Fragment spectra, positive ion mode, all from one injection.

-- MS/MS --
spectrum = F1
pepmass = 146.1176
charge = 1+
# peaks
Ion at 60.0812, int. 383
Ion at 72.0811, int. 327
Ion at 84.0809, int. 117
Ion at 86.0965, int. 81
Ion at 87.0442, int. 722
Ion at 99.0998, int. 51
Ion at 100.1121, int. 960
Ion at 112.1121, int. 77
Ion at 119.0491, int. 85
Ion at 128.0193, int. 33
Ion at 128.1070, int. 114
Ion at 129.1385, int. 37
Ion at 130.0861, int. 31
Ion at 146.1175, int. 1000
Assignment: Level 3: related to the [M+H]+ ion of 3-hydroxybutyroyl 2-aminopentanoic acid, CCCC(NC(=O)CC(C)O)C(=O)O, with -C2H2O2 (-58.0055 Da). That gives C7H15NO2 ([M+H]+). The link is tentative. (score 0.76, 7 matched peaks). It comes off at 20 s.
Peak formulas, by exact mass: 146.1175: precursor | 128.1070: C7H14NO+ (loss of H2O) | 100.1121: C6H14N+ (loss of CH2O2) | 87.0442: C4H7O2+ (loss of C3H9N) | 72.0811: C4H10N+ (loss of C3H6O2) | 60.0812: C3H10N+ (loss of C4H6O2)

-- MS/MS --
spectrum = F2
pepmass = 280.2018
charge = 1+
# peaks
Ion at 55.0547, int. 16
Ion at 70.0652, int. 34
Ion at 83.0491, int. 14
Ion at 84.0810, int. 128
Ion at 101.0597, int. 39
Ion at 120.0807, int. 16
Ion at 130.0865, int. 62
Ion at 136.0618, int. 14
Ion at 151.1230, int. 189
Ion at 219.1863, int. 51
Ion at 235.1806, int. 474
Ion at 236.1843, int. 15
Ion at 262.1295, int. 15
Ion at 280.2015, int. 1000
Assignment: Tentative composition C15H26N3O2+. It comes off at 24 s.
Peak formulas, by exact mass: 280.2015: precursor | 235.1806: C14H23N2O+ (loss of CH3NO) | 219.1863: C14H23N2+ (loss of CH3NO2) | 151.1230: C9H15N2+ | 130.0865: C6H12NO2+ | 101.0597: C5H9O2+ | 84.0810: C5H10N+ | 70.0652: C4H8N+

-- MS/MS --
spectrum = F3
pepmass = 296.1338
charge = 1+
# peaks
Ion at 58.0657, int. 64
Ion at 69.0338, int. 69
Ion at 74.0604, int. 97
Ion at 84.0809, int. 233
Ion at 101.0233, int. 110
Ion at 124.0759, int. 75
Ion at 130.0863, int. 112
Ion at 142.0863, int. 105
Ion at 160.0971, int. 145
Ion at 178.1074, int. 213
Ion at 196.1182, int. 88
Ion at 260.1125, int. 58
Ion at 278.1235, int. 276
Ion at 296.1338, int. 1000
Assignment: Likely formula C11H21NO8 ([M+H]+, ion C11H22NO8+). It comes off at 20 s.
Peak formulas, by exact mass: 296.1338: precursor | 278.1235: C11H20NO7+ (loss of H2O) | 260.1125: C11H18NO6+ (loss of 2 H2O) | 196.1182: C7H18NO5+ | 178.1074: C7H16NO4+ | 160.0971: C7H14NO3+ | 142.0863: C7H12NO2+ | 130.0863: C6H12NO2+ | 124.0759: C7H10NO+ | 101.0233: C4H5O3+ | 84.0809: C5H10N+ | 74.0604: C3H8NO+ | 69.0338: C4H5O+ | 58.0657: C3H8N+

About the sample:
Organism: Mus musculus
MS platform: Q Exactive
Preparation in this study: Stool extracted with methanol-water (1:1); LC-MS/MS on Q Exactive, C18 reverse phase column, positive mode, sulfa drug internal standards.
Run details: time: surgery; material: stool; method: C18 reverse phase, positive mode, Q Exactive; latitude and longitude as deposited: 42.06 N, 87.67 W; sleep: sleep deprivation; treatment: MV; extract: methanol-water (1:1); strain: C57BL/6N
Dataset: ONR Primary - Stool
Keywords: sleep, GNPS, ONR, Stool, Metabolomics
Repository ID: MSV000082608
